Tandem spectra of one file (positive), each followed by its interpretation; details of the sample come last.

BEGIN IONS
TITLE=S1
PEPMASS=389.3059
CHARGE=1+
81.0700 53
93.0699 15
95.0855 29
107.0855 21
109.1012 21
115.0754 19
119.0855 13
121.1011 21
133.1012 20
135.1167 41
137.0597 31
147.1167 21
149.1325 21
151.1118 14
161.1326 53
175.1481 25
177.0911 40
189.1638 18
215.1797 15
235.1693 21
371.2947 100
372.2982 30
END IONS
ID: Ion formula C25H41O3+; adduct and structure open. tR 5.1 min.
Peak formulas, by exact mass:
81.0700 C6H9+
93.0699 C7H9+
95.0855 C7H11+
107.0855 C8H11+
109.1012 C8H13+
115.0754 C6H11O2+
119.0855 C9H11+
133.1012 C10H13+
135.1167 C10H15+
137.0597 C8H9O2+
147.1167 C11H15+
149.1325 C11H17+
151.1118 C10H15O+
161.1326 C12H17+
175.1481 C13H19+
177.0911 C11H13O2+
189.1638 C14H21+
215.1797 C16H23+ (C9H18O3 lost)
235.1693 C15H23O2+ (C10H18O lost)
371.2947 C25H39O2+ (H2O lost)

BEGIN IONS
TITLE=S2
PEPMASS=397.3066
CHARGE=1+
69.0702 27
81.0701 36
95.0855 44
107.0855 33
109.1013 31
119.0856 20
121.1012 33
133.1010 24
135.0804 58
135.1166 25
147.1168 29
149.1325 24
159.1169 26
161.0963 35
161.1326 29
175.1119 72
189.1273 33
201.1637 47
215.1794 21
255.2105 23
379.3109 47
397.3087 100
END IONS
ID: Ion formula C27H41O2+; adduct and structure open. Class: Steroids and steroid derivatives. tR 5.2 min.
Peak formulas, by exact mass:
69.0702 C5H9+
81.0701 C6H9+
95.0855 C7H11+
107.0855 C8H11+
109.1013 C8H13+
119.0856 C9H11+
133.1010 C10H13+
135.0804 C9H11O+
135.1166 C10H15+
147.1168 C11H15+
149.1325 C11H17+
159.1169 C12H15+
161.0963 C11H13O+
161.1326 C12H17+
175.1119 C12H15O+
189.1273 C13H17O+
201.1637 C15H21+ (C12H20O2 lost)
215.1794 C16H23+ (C11H18O2 lost)
255.2105 C19H27+ (C8H14O2 lost)
397.3087 precursor

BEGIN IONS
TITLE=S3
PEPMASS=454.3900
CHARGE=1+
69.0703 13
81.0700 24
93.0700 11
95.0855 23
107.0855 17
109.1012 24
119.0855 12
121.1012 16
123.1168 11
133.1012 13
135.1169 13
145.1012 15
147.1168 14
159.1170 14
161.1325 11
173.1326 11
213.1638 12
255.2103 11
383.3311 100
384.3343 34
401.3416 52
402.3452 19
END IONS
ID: [M+NH4]+ of C27H48O4: 5beta-cholestane-3alpha,7alpha,12alpha,26-tetrol, CC(CO)CCCC(C)C1CCC2C3C(O)CC4CC(O)CCC4(C)C3CC(O)C12C, or an isomer much like it. tR 5.1 min.
Peak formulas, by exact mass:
69.0703 C5H9+
81.0700 C6H9+
93.0700 C7H9+
95.0855 C7H11+
107.0855 C8H11+
109.1012 C8H13+
119.0855 C9H11+
123.1168 C9H15+
133.1012 C10H13+
135.1169 C10H15+
145.1012 C11H13+
147.1168 C11H15+
159.1170 C12H15+
161.1325 C12H17+
173.1326 C13H17+
213.1638 C16H21+
383.3311 C27H43O+ (H9NO3 lost)
401.3416 C27H45O2+ (2 H2O + NH3 lost)
Candidates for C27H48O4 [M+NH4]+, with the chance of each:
5beta-cholestane-3alpha,7alpha,12alpha,26-tetrol, CC(CO)CCCC(C)C1CCC2C3C(O)CC4CC(O)CCC4(C)C3CC(O)C12C, p=0.41
5beta-Cholestane-3alpha,7alpha,12alpha,23-tetrol, CC(C)CC(O)CC(C)C1CCC2C3C(O)CC4CC(O)CCC4(C)C3CC(O)C12C, p=0.05
Cholestane-3,7,12,25-tetrol, CC(CCCC(C)(C)O)C1CCC2C3C(O)CC4CC(O)CCC4(C)C3CC(O)C12C, p=0.04
5alpha-Cholestane-3alpha,7alpha,16alpha,26-tetrol, CC(CO)CCCC(C)C1C(O)CC2C3C(O)CC4CC(O)CCC4(C)C3CCC21C, p=0.04
5beta-cholestane-3alpha,7alpha,12alpha,24-tetrol, CC(C)C(O)CCC(C)C1CCC2C3C(O)CC4CC(O)CCC4(C)C3CC(O)C12C, p=0.03
something else, p=0.43

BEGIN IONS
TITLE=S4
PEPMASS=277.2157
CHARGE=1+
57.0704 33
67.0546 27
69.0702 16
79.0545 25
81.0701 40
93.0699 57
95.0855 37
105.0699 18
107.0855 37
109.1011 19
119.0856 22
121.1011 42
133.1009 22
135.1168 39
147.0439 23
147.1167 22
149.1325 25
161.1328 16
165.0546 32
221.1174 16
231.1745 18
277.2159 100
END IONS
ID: Ion formula C18H29O2+; adduct and structure open. Class: Fatty Acyls. tR 5.1 min.
Peak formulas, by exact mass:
57.0704 C4H9+
67.0546 C5H7+
69.0702 C5H9+
79.0545 C6H7+ (C12H22O2 lost)
81.0701 C6H9+ (C12H20O2 lost)
93.0699 C7H9+ (C11H20O2 lost)
95.0855 C7H11+ (C11H18O2 lost)
105.0699 C8H9+ (C10H20O2 lost)
107.0855 C8H11+ (C10H18O2 lost)
109.1011 C8H13+ (C10H16O2 lost)
119.0856 C9H11+ (C9H18O2 lost)
133.1009 C10H13+ (C8H16O2 lost)
135.1168 C10H15+ (C8H14O2 lost)
147.1167 C11H15+ (C7H14O2 lost)
149.1325 C11H17+ (C7H12O2 lost)
161.1328 C12H17+ (C6H12O2 lost)
231.1745 C16H23O+ (C2H6O lost)
277.2159 precursor

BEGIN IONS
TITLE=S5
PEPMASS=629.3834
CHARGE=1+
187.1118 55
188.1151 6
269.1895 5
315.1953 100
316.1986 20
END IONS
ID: Ion formula C40H53O6+; adduct and structure open. Class: Prenol lipids. tR 5.1 min.
Peak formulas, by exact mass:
187.1118 C13H15O+
269.1895 C19H25O+
315.1953 C20H27O3+

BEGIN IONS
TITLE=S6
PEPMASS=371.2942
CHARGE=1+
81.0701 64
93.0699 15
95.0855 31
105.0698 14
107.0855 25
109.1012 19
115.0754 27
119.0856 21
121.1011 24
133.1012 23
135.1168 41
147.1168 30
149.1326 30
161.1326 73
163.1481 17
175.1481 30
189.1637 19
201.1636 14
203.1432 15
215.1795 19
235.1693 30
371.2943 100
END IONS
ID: Ion formula C25H39O2+; adduct and structure open. Class: Steroids and steroid derivatives. Co-elutes with S1, which gives this ion as a fragment: possibly formed in the source. tR 5.1 min.
Peak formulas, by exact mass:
81.0701 C6H9+
93.0699 C7H9+
95.0855 C7H11+
105.0698 C8H9+
107.0855 C8H11+
109.1012 C8H13+
115.0754 C6H11O2+
119.0856 C9H11+
133.1012 C10H13+
135.1168 C10H15+
147.1168 C11H15+
149.1326 C11H17+
161.1326 C12H17+
163.1481 C12H19+
175.1481 C13H19+ (C12H20O2 lost)
189.1637 C14H21+ (C11H18O2 lost)
201.1636 C15H21+ (C10H18O2 lost)
203.1432 C14H19O+ (C11H20O lost)
215.1795 C16H23+ (C9H16O2 lost)
235.1693 C15H23O2+ (C10H16 lost)
371.2943 precursor

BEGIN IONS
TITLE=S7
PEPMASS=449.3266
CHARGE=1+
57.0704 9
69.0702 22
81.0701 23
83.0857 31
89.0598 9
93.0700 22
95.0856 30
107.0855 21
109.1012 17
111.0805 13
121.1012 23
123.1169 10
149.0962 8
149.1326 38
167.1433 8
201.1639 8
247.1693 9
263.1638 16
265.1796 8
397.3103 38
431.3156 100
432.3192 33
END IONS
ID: Ion formula probably C27H45O5+. Another ion of the same compound would help confirm this. tR 5.2 min.
Peak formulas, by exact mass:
57.0704 C4H9+
69.0702 C5H9+
81.0701 C6H9+
83.0857 C6H11+
93.0700 C7H9+
95.0856 C7H11+
107.0855 C8H11+
109.1012 C8H13+
111.0805 C7H11O+
123.1169 C9H15+
149.0962 C10H13O+
149.1326 C11H17+
167.1433 C11H19O+
201.1639 C15H21+
247.1693 C16H23O2+
263.1638 C16H23O3+ (C11H22O2 lost)
265.1796 C16H25O3+ (C11H20O2 lost)
431.3156 C27H43O4+ (H2O lost)

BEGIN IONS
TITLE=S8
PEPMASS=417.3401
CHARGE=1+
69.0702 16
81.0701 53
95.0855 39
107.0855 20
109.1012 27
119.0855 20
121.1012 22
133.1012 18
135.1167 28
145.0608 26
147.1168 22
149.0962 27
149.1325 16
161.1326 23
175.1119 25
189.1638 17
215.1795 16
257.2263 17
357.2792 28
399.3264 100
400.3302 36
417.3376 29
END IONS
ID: Ion formula C27H45O3+; adduct and structure open. tR 5.1 min.
Peak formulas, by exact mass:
69.0702 C5H9+
81.0701 C6H9+
95.0855 C7H11+
107.0855 C8H11+
109.1012 C8H13+
119.0855 C9H11+
133.1012 C10H13+
135.1167 C10H15+
147.1168 C11H15+
149.0962 C10H13O+
149.1325 C11H17+
161.1326 C12H17+
175.1119 C12H15O+
189.1638 C14H21+
215.1795 C16H23+
257.2263 C19H29+ (C8H16O3 lost)
357.2792 C24H37O2+ (C3H8O lost)
399.3264 C27H43O2+ (H2O lost)
417.3376 precursor

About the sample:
Organism or sample type: Rattus norvegicus
MS platform: Q Exactive
Sample: material: feces
Dataset: ONR RatStudy
